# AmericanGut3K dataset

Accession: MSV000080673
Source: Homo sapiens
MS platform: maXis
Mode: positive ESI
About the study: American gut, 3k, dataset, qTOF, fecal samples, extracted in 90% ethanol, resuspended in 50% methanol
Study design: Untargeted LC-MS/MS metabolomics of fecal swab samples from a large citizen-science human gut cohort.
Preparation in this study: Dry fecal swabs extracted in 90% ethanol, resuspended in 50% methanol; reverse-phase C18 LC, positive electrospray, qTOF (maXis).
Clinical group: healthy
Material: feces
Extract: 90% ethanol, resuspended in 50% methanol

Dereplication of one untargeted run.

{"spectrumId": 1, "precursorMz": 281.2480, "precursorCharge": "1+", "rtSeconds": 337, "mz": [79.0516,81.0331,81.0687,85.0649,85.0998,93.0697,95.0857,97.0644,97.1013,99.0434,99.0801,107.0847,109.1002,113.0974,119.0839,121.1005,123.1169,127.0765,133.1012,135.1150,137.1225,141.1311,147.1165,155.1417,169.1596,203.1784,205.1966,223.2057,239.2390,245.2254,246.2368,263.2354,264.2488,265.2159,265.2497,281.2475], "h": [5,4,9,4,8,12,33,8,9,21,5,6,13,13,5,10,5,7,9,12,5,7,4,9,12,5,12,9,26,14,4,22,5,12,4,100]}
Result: Composition C18H33O2+; not identified further. Estimated probability 1.00.
Fragment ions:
- m/z 81.0331 C5H5O+
- m/z 81.0687 C6H9+
- m/z 85.0649 C5H9O+ loss of C13H24O
- m/z 93.0697 C7H9+ loss of C11H24O2
- m/z 95.0857 C7H11+ loss of C11H22O2
- m/z 97.0644 C6H9O+ loss of C12H24O
- m/z 97.1013 C7H13+ loss of C11H20O2
- m/z 99.0434 C5H7O2+ loss of C13H26
- m/z 99.0801 C6H11O+ loss of C12H22O
- m/z 107.0847 C8H11+ loss of C10H22O2
- m/z 109.1002 C8H13+ loss of C10H20O2
- m/z 121.1005 C9H13+ loss of C9H20O2
- m/z 123.1169 C9H15+ loss of C9H18O2
- m/z 133.1012 C10H13+ loss of C8H20O2
- m/z 147.1165 C11H15+ loss of C7H18O2
- m/z 155.1417 C10H19O+ loss of C8H14O
- m/z 203.1784 C15H23+ loss of C3H10O2
- m/z 223.2057 C15H27O+ loss of C3H6O
- m/z 245.2254 C18H29+ loss of 2 H2O
- m/z 263.2354 C18H31O+ loss of H2O
- m/z 265.2159 C17H29O2+ loss of CH4
- m/z 281.2475 C18H33O2+ (precursor)

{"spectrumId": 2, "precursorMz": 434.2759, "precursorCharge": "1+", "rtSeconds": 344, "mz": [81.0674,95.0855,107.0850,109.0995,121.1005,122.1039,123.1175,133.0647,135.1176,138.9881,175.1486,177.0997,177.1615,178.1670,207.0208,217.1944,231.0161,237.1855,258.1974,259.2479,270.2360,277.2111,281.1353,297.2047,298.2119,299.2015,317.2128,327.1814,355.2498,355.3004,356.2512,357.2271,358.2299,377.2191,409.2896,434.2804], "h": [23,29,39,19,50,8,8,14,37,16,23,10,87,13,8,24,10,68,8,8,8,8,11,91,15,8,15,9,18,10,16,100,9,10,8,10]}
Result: Likely formula C21H36O8 ([M+NH4]+, ion C21H40NO8+). Class: Carboxylic acids and derivatives. Estimated probability 0.95.
Fragment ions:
- m/z 95.0855 C7H11+
- m/z 107.0850 C8H11+
- m/z 121.1005 C9H13+
- m/z 123.1175 C9H15+
- m/z 133.0647 C9H9O+
- m/z 175.1486 C13H19+
- m/z 217.1944 C16H25+
- m/z 237.1855 C15H25O2+ loss of C6H15NO6
- m/z 297.2047 C17H29O4+ loss of C4H11NO4
- m/z 299.2015 C20H27O2+ loss of CH13NO6
- m/z 357.2271 C19H33O6+ loss of C2H7NO2
Possible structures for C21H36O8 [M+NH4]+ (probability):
- [7-acetyloxy-4,4-bis(3-acetyloxypropyl)heptyl] acetate, CC(=O)OCCCC(CCCOC(C)=O)(CCCOC(C)=O)CCCOC(C)=O (7%)
- [(2S,3S,4R)-2,3,4-triacetyloxytridecyl] acetate, CCCCCCCCCC(OC(C)=O)C(OC(C)=O)C(COC(C)=O)OC(C)=O (5%)
- something else (88%)

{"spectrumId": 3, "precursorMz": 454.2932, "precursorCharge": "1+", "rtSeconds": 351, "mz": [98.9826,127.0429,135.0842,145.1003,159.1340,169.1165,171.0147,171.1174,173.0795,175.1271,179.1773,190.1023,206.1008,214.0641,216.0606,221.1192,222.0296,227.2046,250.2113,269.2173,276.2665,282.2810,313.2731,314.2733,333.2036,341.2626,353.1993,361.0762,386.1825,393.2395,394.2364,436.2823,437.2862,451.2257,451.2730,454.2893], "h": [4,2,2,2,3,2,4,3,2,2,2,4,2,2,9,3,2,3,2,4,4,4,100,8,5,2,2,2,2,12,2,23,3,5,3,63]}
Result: Lipid: LPE 16:0 (C21H44NO7P, [M+H]+). The spectrum gives chain length, not branching or attachment site.
Fragment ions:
- m/z 313.2731 C19H37O3+ loss of C2H8NO4P
- m/z 393.2395 C19H38O6P+ loss of C2H7NO
- m/z 436.2823 C21H43NO6P+ loss of H2O
- m/z 454.2893 C21H45NO7P+ (precursor)

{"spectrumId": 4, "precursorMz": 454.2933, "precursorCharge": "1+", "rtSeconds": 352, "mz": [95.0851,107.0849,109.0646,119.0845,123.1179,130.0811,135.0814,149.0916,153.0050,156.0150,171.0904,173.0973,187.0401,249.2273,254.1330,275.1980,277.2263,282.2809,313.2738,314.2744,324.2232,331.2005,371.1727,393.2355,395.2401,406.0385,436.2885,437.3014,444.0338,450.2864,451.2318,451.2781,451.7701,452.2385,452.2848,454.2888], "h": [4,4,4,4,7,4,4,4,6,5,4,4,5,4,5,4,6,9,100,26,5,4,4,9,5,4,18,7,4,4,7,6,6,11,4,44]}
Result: lysophosphatidylethanolamine; LPE 16:0; C21H44NO7P; [M+H]+.
Fragment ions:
- m/z 95.0851 C7H11+
- m/z 109.0646 C7H9O+
- m/z 119.0845 C9H11+
- m/z 313.2738 C19H37O3+ loss of C2H8NO4P

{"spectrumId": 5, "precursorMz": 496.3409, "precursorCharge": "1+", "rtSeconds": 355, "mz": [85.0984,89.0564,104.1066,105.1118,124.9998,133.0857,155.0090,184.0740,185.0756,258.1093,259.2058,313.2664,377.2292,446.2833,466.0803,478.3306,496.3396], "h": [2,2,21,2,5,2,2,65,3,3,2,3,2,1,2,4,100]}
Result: Level 3: LPC 16:0 | C24H50NO7P | [M+H]+.
Fragment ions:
- m/z 104.1066 C5H14NO+
- m/z 124.9998 C2H6O4P+
- m/z 184.0740 C5H15NO4P+
- m/z 258.1093 C8H21NO6P+
- m/z 478.3306 C24H49NO6P+ loss of H2O
- m/z 496.3396 C24H51NO7P+ (precursor)

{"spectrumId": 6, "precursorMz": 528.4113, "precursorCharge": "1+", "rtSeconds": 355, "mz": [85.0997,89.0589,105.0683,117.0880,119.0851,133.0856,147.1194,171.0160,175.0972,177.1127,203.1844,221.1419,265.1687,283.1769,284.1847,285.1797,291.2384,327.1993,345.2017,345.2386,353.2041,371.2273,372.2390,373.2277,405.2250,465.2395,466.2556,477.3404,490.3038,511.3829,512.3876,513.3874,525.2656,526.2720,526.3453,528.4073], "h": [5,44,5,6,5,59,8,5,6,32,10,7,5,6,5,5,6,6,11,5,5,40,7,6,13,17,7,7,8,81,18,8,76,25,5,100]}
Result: Likely formula C26H54O9 ([M+NH4]+, ion C26H58NO9+). Class: Organooxygen compounds. Estimated probability 0.97.
Fragment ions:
- m/z 89.0589 C4H9O2+
- m/z 119.0851 C9H11+
- m/z 133.0856 C6H13O3+
- m/z 175.0972 C8H15O4+
- m/z 177.1127 C8H17O4+
- m/z 284.1847 C15H26NO4+
- m/z 327.1993 C14H31O8+
- m/z 371.2273 C16H35O9+ loss of C10H23N
- m/z 511.3829 C26H55O9+ loss of NH3
- m/z 528.4073 C26H58NO9+ (precursor)
Possible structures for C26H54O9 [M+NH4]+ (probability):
- CCCCCCCCCCOCCOCCOCCOCCOCCOCCOCCOCCO (45%)
- CC(C)CCCCCCCOCCOCCOCCOCCOCCOCCOCCOCCO (5%)
- CCCCCC(CCC)COCCOCCOCCOCCOCCOCCOCCOCCO (4%)
- something else (46%)

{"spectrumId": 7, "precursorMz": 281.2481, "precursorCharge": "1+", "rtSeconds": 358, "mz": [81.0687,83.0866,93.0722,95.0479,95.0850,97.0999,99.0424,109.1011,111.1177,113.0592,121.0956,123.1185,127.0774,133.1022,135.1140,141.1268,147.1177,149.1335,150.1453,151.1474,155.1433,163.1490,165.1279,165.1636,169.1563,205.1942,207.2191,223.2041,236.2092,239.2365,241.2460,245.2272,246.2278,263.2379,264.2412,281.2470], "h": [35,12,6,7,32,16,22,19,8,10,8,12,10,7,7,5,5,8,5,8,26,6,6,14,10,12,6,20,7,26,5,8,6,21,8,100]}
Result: Composition C18H33O2+; not identified further. Estimated probability 0.99.
Fragment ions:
- m/z 81.0687 C6H9+
- m/z 95.0850 C7H11+ loss of C11H22O2
- m/z 109.1011 C8H13+ loss of C10H20O2
- m/z 113.0592 C6H9O2+ loss of C12H24
- m/z 141.1268 C9H17O+ loss of C9H16O
- m/z 151.1474 C11H19+ loss of C7H14O2
- m/z 155.1433 C10H19O+ loss of C8H14O
- m/z 165.1279 C11H17O+ loss of C7H16O
- m/z 165.1636 C12H21+ loss of C6H12O2
- m/z 205.1942 C15H25+ loss of C3H8O2
- m/z 223.2041 C15H27O+ loss of C3H6O
- m/z 239.2365 C16H31O+ loss of C2H2O
- m/z 245.2272 C18H29+ loss of 2 H2O
- m/z 263.2379 C18H31O+ loss of H2O
- m/z 281.2470 C18H33O2+ (precursor)

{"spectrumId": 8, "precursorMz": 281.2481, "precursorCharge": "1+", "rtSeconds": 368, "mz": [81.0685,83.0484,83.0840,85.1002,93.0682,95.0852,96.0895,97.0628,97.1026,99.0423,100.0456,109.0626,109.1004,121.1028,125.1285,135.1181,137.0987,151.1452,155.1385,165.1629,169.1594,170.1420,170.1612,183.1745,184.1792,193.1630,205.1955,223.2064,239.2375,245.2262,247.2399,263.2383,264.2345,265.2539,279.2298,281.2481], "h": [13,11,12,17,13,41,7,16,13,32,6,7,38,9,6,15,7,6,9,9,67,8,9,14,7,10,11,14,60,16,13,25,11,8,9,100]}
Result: Composition C18H33O2+; not identified further. Estimated probability 0.96.
Fragment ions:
- m/z 83.0484 C5H7O+ loss of C13H26O
- m/z 85.1002 C6H13+ loss of C12H20O2
- m/z 95.0852 C7H11+ loss of C11H22O2
- m/z 109.1004 C8H13+ loss of C10H20O2
- m/z 165.1629 C12H21+ loss of C6H12O2
- m/z 169.1594 C11H21O+ loss of C7H12O
- m/z 183.1745 C12H23O+ loss of C6H10O
- m/z 205.1955 C15H25+ loss of C3H8O2
- m/z 223.2064 C15H27O+ loss of C3H6O
- m/z 239.2375 C16H31O+ loss of C2H2O
- m/z 245.2262 C18H29+ loss of 2 H2O
- m/z 281.2481 C18H33O2+ (precursor)

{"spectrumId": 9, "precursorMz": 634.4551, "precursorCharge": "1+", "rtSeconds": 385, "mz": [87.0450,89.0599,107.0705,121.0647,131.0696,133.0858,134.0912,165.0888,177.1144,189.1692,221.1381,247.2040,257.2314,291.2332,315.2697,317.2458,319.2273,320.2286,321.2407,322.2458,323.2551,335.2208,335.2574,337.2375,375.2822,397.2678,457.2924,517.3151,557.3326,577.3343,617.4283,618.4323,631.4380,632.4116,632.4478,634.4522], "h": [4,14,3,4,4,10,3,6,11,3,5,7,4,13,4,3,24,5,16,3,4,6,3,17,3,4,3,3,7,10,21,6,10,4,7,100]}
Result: Composition C33H64NO10+; not identified further. Estimated probability 0.97.
Fragment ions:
- m/z 89.0599 C4H9O2+
- m/z 107.0705 C4H11O3+
- m/z 121.0647 C8H9O+
- m/z 131.0696 C6H11O3+
- m/z 133.0858 C6H13O3+
- m/z 177.1144 C11H15NO+•
- m/z 221.1381 C10H21O5+
- m/z 247.2040 C17H27O+
- m/z 317.2458 C21H33O2+
- m/z 319.2273 C20H31O3+
- m/z 321.2407 C20H33O3+
- m/z 335.2208 C20H31O4+
- m/z 335.2574 C21H35O3+
- m/z 337.2375 C20H33O4+
- m/z 617.4283 C33H61O10+ loss of NH3

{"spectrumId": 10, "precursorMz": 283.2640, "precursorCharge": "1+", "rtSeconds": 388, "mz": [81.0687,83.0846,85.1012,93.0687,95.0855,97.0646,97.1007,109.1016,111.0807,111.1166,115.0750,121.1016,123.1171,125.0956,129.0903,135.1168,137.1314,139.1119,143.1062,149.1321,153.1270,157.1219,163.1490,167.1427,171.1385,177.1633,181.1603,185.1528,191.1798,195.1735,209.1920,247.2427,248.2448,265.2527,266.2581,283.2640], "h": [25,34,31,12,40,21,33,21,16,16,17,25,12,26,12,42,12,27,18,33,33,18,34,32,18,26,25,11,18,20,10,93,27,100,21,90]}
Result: Composition C18H35O2+; not identified further. Estimated probability 1.00.
Fragment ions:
- m/z 81.0687 C6H9+
- m/z 83.0846 C6H11+
- m/z 85.1012 C6H13+ loss of C12H22O2
- m/z 93.0687 C7H9+ loss of C11H26O2
- m/z 95.0855 C7H11+ loss of C11H24O2
- m/z 97.0646 C6H9O+ loss of C12H26O
- m/z 97.1007 C7H13+ loss of C11H22O2
- m/z 109.1016 C8H13+ loss of C10H22O2
- m/z 111.0807 C7H11O+ loss of C11H24O
- m/z 111.1166 C8H15+ loss of C10H20O2
- m/z 115.0750 C6H11O2+ loss of C12H24
- m/z 121.1016 C9H13+ loss of C9H22O2
- m/z 123.1171 C9H15+ loss of C9H20O2
- m/z 125.0956 C8H13O+ loss of C10H22O
- m/z 129.0903 C7H13O2+ loss of C11H22
- m/z 135.1168 C10H15+ loss of C8H20O2
- m/z 137.1314 C10H17+ loss of C8H18O2
- m/z 139.1119 C9H15O+ loss of C9H20O
- m/z 143.1062 C8H15O2+ loss of C10H20
- m/z 149.1321 C11H17+ loss of C7H18O2
- m/z 153.1270 C10H17O+ loss of C8H18O
- m/z 157.1219 C9H17O2+ loss of C9H18
- m/z 167.1427 C11H19O+ loss of C7H16O
- m/z 171.1385 C10H19O2+ loss of C8H16
- m/z 185.1528 C11H21O2+ loss of C7H14
- m/z 195.1735 C13H23O+ loss of C5H12O
- m/z 247.2427 C18H31+ loss of 2 H2O
- m/z 265.2527 C18H33O+ loss of H2O
- m/z 283.2640 C18H35O2+ (precursor)

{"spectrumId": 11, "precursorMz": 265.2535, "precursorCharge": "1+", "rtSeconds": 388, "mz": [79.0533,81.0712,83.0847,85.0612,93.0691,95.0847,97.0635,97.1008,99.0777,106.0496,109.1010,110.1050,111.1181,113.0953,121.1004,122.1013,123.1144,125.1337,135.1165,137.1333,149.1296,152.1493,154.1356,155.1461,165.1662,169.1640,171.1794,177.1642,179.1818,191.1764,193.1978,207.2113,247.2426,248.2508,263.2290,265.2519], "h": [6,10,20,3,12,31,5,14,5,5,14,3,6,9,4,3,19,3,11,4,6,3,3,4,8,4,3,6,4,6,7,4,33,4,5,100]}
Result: Composition C18H33O+; not identified further. Estimated probability 0.99.
Fragment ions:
- m/z 79.0533 C6H7+ loss of C12H26O
- m/z 83.0847 C6H11+ loss of C12H22O
- m/z 93.0691 C7H9+ loss of C11H24O
- m/z 95.0847 C7H11+ loss of C11H22O
- m/z 97.1008 C7H13+ loss of C11H20O
- m/z 109.1010 C8H13+ loss of C10H20O
- m/z 113.0953 C7H13O+ loss of C11H20
- m/z 121.1004 C9H13+ loss of C9H20O
- m/z 135.1165 C10H15+ loss of C8H18O
- m/z 177.1642 C13H21+ loss of C5H12O
- m/z 207.2113 C15H27+ loss of C3H6O
- m/z 247.2426 C18H31+ loss of H2O
- m/z 265.2519 C18H33O+ (precursor)

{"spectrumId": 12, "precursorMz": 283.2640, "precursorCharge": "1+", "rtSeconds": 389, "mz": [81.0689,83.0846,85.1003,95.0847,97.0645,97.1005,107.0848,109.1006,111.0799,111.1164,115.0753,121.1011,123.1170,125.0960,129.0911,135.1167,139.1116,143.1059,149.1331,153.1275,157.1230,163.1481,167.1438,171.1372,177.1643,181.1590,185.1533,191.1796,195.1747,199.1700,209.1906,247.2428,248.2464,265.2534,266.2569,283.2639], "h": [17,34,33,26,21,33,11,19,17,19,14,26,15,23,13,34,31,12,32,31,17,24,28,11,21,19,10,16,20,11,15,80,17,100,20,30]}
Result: Composition C18H35O2+; not identified further. Estimated probability 1.00.
Fragment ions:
- m/z 81.0689 C6H9+
- m/z 83.0846 C6H11+
- m/z 85.1003 C6H13+ loss of C12H22O2
- m/z 95.0847 C7H11+ loss of C11H24O2
- m/z 97.0645 C6H9O+ loss of C12H26O
- m/z 97.1005 C7H13+ loss of C11H22O2
- m/z 107.0848 C8H11+ loss of C10H24O2
- m/z 109.1006 C8H13+ loss of C10H22O2
- m/z 111.0799 C7H11O+ loss of C11H24O
- m/z 111.1164 C8H15+ loss of C10H20O2
- m/z 115.0753 C6H11O2+ loss of C12H24
- m/z 121.1011 C9H13+ loss of C9H22O2
- m/z 123.1170 C9H15+ loss of C9H20O2
- m/z 125.0960 C8H13O+ loss of C10H22O
- m/z 129.0911 C7H13O2+ loss of C11H22
- m/z 135.1167 C10H15+ loss of C8H20O2
- m/z 139.1116 C9H15O+ loss of C9H20O
- m/z 143.1059 C8H15O2+ loss of C10H20
- m/z 149.1331 C11H17+ loss of C7H18O2
- m/z 153.1275 C10H17O+ loss of C8H18O
- m/z 157.1230 C9H17O2+ loss of C9H18
- m/z 171.1372 C10H19O2+ loss of C8H16
- m/z 181.1590 C12H21O+ loss of C6H14O
- m/z 185.1533 C11H21O2+ loss of C7H14
- m/z 195.1747 C13H23O+ loss of C5H12O
- m/z 199.1700 C12H23O2+ loss of C6H12
- m/z 209.1906 C14H25O+ loss of C4H10O
- m/z 247.2428 C18H31+ loss of 2 H2O
- m/z 265.2534 C18H33O+ loss of H2O
- m/z 283.2639 C18H35O2+ (precursor)

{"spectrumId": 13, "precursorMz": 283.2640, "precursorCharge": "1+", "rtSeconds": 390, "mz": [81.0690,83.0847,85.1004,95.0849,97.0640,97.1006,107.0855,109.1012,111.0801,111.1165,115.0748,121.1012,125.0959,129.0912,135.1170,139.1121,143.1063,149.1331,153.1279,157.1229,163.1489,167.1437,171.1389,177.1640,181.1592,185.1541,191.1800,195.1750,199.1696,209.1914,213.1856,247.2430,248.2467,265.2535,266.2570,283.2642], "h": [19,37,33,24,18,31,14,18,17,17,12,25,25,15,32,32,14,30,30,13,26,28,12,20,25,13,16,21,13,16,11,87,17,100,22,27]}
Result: Composition C18H35O2+; not identified further. Estimated probability 1.00.
Fragment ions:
- m/z 81.0690 C6H9+
- m/z 83.0847 C6H11+
- m/z 85.1004 C6H13+ loss of C12H22O2
- m/z 95.0849 C7H11+ loss of C11H24O2
- m/z 97.0640 C6H9O+ loss of C12H26O
- m/z 97.1006 C7H13+ loss of C11H22O2
- m/z 107.0855 C8H11+ loss of C10H24O2
- m/z 109.1012 C8H13+ loss of C10H22O2
- m/z 111.0801 C7H11O+ loss of C11H24O
- m/z 111.1165 C8H15+ loss of C10H20O2
- m/z 115.0748 C6H11O2+ loss of C12H24
- m/z 121.1012 C9H13+ loss of C9H22O2
- m/z 125.0959 C8H13O+ loss of C10H22O
- m/z 129.0912 C7H13O2+ loss of C11H22
- m/z 135.1170 C10H15+ loss of C8H20O2
- m/z 139.1121 C9H15O+ loss of C9H20O
- m/z 143.1063 C8H15O2+ loss of C10H20
- m/z 149.1331 C11H17+ loss of C7H18O2
- m/z 153.1279 C10H17O+ loss of C8H18O
- m/z 157.1229 C9H17O2+ loss of C9H18
- m/z 167.1437 C11H19O+ loss of C7H16O
- m/z 181.1592 C12H21O+ loss of C6H14O
- m/z 185.1541 C11H21O2+ loss of C7H14
- m/z 195.1750 C13H23O+ loss of C5H12O
- m/z 199.1696 C12H23O2+ loss of C6H12
- m/z 213.1856 C13H25O2+ loss of C5H10
- m/z 247.2430 C18H31+ loss of 2 H2O
- m/z 265.2535 C18H33O+ loss of H2O
- m/z 283.2642 C18H35O2+ (precursor)

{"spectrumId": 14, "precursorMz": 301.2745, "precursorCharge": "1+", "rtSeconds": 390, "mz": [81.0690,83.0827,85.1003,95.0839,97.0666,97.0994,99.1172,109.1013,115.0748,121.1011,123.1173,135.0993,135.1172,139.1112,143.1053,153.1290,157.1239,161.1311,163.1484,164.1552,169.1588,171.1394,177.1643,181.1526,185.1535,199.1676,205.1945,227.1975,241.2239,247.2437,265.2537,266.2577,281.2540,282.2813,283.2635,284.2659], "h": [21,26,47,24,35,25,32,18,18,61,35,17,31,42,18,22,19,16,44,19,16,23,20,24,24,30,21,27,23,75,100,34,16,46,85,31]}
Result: Likely formula C18H36O3 ([M+H]+, ion C18H37O3+). Estimated probability 1.00.
Fragment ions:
- m/z 81.0690 C6H9+
- m/z 85.1003 C6H13+
- m/z 99.1172 C7H15+
- m/z 109.1013 C8H13+ loss of C10H24O3
- m/z 115.0748 C6H11O2+ loss of C12H26O
- m/z 121.1011 C9H13+ loss of C9H24O3
- m/z 123.1173 C9H15+ loss of C9H22O3
- m/z 135.1172 C10H15+ loss of C8H22O3
- m/z 139.1112 C9H15O+ loss of C9H22O2
- m/z 143.1053 C8H15O2+ loss of C10H22O
- m/z 161.1311 C12H17+ loss of C6H20O3
- m/z 163.1484 C12H19+ loss of C6H18O3
- m/z 169.1588 C11H21O+ loss of C7H16O2
- m/z 185.1535 C11H21O2+ loss of C7H16O
- m/z 199.1676 C12H23O2+ loss of C6H14O
- m/z 205.1945 C15H25+ loss of C3H12O3
- m/z 265.2537 C18H33O+ loss of 2 H2O
- m/z 283.2635 C18H35O2+ loss of H2O
Possible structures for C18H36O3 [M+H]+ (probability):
- 18-hydroxyoctadecanoic acid, O=C(O)CCCCCCCCCCCCCCCCCO (9%)
- 10(S)-Hydroxyoctadecanoic acid, CCCCCCCCC(O)CCCCCCCCC(=O)O (4%)
- something else (87%)

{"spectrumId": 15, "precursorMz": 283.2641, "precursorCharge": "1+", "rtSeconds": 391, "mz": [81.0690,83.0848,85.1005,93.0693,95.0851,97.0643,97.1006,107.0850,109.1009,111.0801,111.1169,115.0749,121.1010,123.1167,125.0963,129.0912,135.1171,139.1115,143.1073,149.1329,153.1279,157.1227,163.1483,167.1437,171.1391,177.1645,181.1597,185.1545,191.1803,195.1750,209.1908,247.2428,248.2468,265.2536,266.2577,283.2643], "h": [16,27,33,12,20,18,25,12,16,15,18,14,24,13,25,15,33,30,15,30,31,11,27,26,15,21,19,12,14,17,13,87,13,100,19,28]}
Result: Composition C18H35O2+; not identified further. Estimated probability 1.00.
Fragment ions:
- m/z 81.0690 C6H9+
- m/z 83.0848 C6H11+
- m/z 85.1005 C6H13+ loss of C12H22O2
- m/z 93.0693 C7H9+ loss of C11H26O2
- m/z 95.0851 C7H11+ loss of C11H24O2
- m/z 97.0643 C6H9O+ loss of C12H26O
- m/z 97.1006 C7H13+ loss of C11H22O2
- m/z 107.0850 C8H11+ loss of C10H24O2
- m/z 109.1009 C8H13+ loss of C10H22O2
- m/z 111.0801 C7H11O+ loss of C11H24O
- m/z 111.1169 C8H15+ loss of C10H20O2
- m/z 115.0749 C6H11O2+ loss of C12H24
- m/z 121.1010 C9H13+ loss of C9H22O2
- m/z 123.1167 C9H15+ loss of C9H20O2
- m/z 125.0963 C8H13O+ loss of C10H22O
- m/z 129.0912 C7H13O2+ loss of C11H22
- m/z 135.1171 C10H15+ loss of C8H20O2
- m/z 139.1115 C9H15O+ loss of C9H20O
- m/z 143.1073 C8H15O2+ loss of C10H20
- m/z 149.1329 C11H17+ loss of C7H18O2
- m/z 153.1279 C10H17O+ loss of C8H18O
- m/z 157.1227 C9H17O2+ loss of C9H18
- m/z 167.1437 C11H19O+ loss of C7H16O
- m/z 195.1750 C13H23O+ loss of C5H12O
- m/z 209.1908 C14H25O+ loss of C4H10O
- m/z 247.2428 C18H31+ loss of 2 H2O
- m/z 265.2536 C18H33O+ loss of H2O
- m/z 283.2643 C18H35O2+ (precursor)

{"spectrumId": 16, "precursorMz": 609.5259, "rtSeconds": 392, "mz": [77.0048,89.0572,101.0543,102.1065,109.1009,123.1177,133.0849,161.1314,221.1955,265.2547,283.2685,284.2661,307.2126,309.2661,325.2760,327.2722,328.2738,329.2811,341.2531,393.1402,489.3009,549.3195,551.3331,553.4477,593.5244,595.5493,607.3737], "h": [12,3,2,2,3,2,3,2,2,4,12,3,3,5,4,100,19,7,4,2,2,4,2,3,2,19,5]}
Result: No annotation.

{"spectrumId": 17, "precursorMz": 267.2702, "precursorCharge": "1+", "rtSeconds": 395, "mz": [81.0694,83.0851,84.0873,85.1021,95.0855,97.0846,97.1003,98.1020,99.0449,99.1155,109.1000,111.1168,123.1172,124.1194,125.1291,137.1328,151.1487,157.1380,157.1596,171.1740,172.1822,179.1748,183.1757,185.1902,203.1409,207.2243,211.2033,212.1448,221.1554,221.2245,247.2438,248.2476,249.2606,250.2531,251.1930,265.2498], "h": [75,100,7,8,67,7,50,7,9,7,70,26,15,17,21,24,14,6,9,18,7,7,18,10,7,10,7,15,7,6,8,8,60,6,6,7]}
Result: Composition C18H35O+; not identified further. Estimated probability 1.00.
Fragment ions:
- m/z 81.0694 C6H9+ loss of C12H26O
- m/z 83.0851 C6H11+ loss of C12H24O
- m/z 95.0855 C7H11+ loss of C11H24O
- m/z 97.1003 C7H13+ loss of C11H22O
- m/z 109.1000 C8H13+ loss of C10H22O
- m/z 111.1168 C8H15+ loss of C10H20O
- m/z 123.1172 C9H15+ loss of C9H20O
- m/z 137.1328 C10H17+ loss of C8H18O
- m/z 151.1487 C11H19+ loss of C7H16O
- m/z 171.1740 C11H23O+ loss of C7H12
- m/z 185.1902 C12H25O+ loss of C6H10
- m/z 221.2245 C16H29+ loss of C2H6O

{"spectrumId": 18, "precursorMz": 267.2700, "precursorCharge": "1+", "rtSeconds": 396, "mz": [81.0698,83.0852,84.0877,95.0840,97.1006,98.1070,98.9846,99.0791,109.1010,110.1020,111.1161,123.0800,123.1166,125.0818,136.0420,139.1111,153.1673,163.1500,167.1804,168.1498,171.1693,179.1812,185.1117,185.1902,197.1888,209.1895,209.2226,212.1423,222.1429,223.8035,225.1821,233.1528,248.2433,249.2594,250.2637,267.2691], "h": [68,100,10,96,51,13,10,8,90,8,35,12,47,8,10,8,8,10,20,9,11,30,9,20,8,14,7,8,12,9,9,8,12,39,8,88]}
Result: Composition C18H35O+; not identified further. Estimated probability 1.00.
Fragment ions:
- m/z 81.0698 C6H9+ loss of C12H26O
- m/z 83.0852 C6H11+ loss of C12H24O
- m/z 97.1006 C7H13+ loss of C11H22O
- m/z 109.1010 C8H13+ loss of C10H22O
- m/z 111.1161 C8H15+ loss of C10H20O
- m/z 123.1166 C9H15+ loss of C9H20O
- m/z 139.1111 C9H15O+ loss of C9H20
- m/z 185.1902 C12H25O+ loss of C6H10
- m/z 197.1888 C13H25O+ loss of C5H10
- m/z 209.1895 C14H25O+ loss of C4H10
- m/z 267.2691 C18H35O+ (precursor)
